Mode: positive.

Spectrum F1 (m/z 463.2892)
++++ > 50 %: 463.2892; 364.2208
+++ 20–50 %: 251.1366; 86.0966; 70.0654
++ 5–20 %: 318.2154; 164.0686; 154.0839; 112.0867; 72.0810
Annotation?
Likely formula C22H40N4O5 ([M+Na]+, ion C22H40N4NaO5+). (p = 0.98). It comes off at 252 s.

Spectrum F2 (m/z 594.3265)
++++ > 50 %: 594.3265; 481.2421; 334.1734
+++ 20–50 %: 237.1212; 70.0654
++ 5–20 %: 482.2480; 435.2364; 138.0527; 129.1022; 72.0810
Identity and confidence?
Peaks explained: 237.1212 C10H18N2NaO3+, 138.0527 C5H9NNaO2+, 72.0810 C4H10N+, 70.0654 C4H8N+. Likely formula C30H45N5O6 ([M+Na]+, ion C30H45N5NaO6+). Class: Polypeptides. (p = 0.98). It comes off at 278 s.
Structure candidates for C30H45N5O6 [M+Na]+, most likely first: CCC(C)C(NC(=O)C(Cc1ccccc1)NC(=O)C1CCCN1C(=O)C1CCCN1C(=O)C(N)C(C)C)C(=O)O (in silico), p=9% | CC(C)CC(NC(=O)C(Cc1ccccc1)NC(=O)C1CCCN1C(=O)C1CCCN1C(=O)C(N)C(C)C)C(=O)O, p=8% | other, p=83%

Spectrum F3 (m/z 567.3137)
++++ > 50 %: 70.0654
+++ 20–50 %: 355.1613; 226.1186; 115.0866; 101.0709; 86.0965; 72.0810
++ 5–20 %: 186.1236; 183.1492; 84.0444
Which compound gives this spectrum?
Peaks explained: 226.1186 C10H16N3O3+, 101.0709 C4H9N2O+, 86.0965 C5H12N+, 70.0654 C4H8N+. Likely formula C26H42N6O8 ([M+H]+, ion C26H43N6O8+). Class: Carboxylic acids and derivatives. (p = 0.98). It comes off at 251 s.

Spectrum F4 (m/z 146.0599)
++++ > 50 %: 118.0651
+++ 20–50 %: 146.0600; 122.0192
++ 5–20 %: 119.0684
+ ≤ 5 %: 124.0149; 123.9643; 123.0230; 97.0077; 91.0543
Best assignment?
Ion formula C9H8NO+; adduct and structure open. Class: Indoles and derivatives. (p = 1.00). It comes off at 260 s.

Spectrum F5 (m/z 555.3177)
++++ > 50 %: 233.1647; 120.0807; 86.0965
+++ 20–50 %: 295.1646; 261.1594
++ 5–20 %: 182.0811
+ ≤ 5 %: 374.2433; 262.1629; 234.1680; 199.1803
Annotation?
Likely formula C30H42N4O6 ([M+H]+, ion C30H43N4O6+). Class: Polypeptides. (p = 0.99). It comes off at 282 s.
Structure candidates for C30H42N4O6 [M+H]+, most likely first: CC(C)CC(NC(=O)C(N)Cc1ccccc1)C(=O)NC(CC(C)C)C(=O)NC(Cc1ccc(O)cc1)C(=O)O (in silico), p=7% | CCC(C)C(NC(=O)C(N)Cc1ccccc1)C(=O)NC(CC(C)C)C(=O)NC(Cc1ccc(O)cc1)C(=O)O (in silico), p=4% | other, p=89%

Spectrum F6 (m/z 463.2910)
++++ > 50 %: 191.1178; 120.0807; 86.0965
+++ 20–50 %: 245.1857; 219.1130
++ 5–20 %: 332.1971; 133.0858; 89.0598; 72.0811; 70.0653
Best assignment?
Likely formula C24H38N4O5 ([M+H]+, ion C24H39N4O5+). Class: Polypeptides. (p = 0.98). It comes off at 284 s.
Structure candidates for C24H38N4O5 [M+H]+, most likely first: CC(C)CC(NC(=O)C(CC(C)C)NC(=O)C(Cc1ccccc1)NC(=O)C(C)N)C(=O)O (in silico), p=14% | CCC(C)C(NC(=O)C(CC(C)C)NC(=O)C(Cc1ccccc1)NC(=O)C(C)N)C(=O)O (in silico), p=4% | other, p=82%

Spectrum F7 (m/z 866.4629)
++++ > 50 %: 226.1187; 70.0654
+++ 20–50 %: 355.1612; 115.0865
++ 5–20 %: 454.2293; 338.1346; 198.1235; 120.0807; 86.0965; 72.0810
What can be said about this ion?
Ion formula C39H64N9O13+; adduct and structure open. Class: Polypeptides. (p = 0.93). It comes off at 275 s.

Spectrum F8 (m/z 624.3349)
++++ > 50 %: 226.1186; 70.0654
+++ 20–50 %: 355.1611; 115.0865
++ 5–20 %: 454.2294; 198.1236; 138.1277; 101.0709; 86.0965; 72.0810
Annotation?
Main product ions: 355.1611 C15H23N4O6+, 226.1186 C10H16N3O3+, 115.0865 C5H11N2O+, 70.0654 C4H8N+. Likely formula C28H45N7O9 ([M+H]+, ion C28H46N7O9+). Class: Carboxylic acids and derivatives. (p = 1.00). It comes off at 257 s.
Structure candidates for C28H45N7O9 [M+H]+, most likely first: CCC(C)C1NC(=O)CNC(=O)C(C(C)C)NC(=O)C(CCC(=O)O)NC(=O)C(CCC(N)=O)NC(=O)C2CCCN2C1=O (in silico), p=12% | other, p=88%

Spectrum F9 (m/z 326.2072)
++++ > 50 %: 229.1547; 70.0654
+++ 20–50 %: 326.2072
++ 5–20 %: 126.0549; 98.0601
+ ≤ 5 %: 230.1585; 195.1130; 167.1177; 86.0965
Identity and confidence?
Ion formula C16H28N3O4+; adduct and structure open. Class: Polypeptides. (p = 1.00). It comes off at 266 s.

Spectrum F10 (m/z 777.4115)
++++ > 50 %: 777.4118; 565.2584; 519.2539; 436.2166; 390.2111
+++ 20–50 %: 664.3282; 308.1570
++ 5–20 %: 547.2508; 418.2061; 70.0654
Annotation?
Likely formula C34H58N8O11 ([M+Na]+, ion C34H58N8NaO11+). (p = 0.93). It comes off at 256 s.

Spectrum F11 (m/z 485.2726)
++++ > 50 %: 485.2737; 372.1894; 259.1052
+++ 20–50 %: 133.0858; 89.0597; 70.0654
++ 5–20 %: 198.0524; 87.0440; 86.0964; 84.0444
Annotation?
Likely formula C24H38N4O5 ([M+Na]+, ion C24H38N4NaO5+). Class: Polypeptides. Another ion of the same compound would help confirm this. (p = 0.93). It comes off at 283 s.

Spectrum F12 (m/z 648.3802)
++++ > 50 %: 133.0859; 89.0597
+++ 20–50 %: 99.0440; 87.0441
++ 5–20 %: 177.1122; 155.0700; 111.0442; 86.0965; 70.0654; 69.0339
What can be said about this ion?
Likely formula C28H54O15 ([M+NH4]+, ion C28H58NO15+). (p = 0.94). It comes off at 254 s.
Structure candidates for C28H54O15 [M+NH4]+, most likely first: OCCOCCOCCOCCOCCOCCOC1COC2C(OCCOCCOCCOCCOCCO)COC12 (in silico), p=14% | other, p=86%

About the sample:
Organism: Escherichia coli
MS platform: Q Exactive
Study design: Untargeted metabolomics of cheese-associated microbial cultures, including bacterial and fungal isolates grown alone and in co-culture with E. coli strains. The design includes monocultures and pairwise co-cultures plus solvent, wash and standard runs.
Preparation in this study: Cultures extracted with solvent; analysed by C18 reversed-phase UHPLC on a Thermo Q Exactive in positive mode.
Method: C18 RP-UHPLC positive, Q Exactive
Project: cheese cultures - Jan 2018
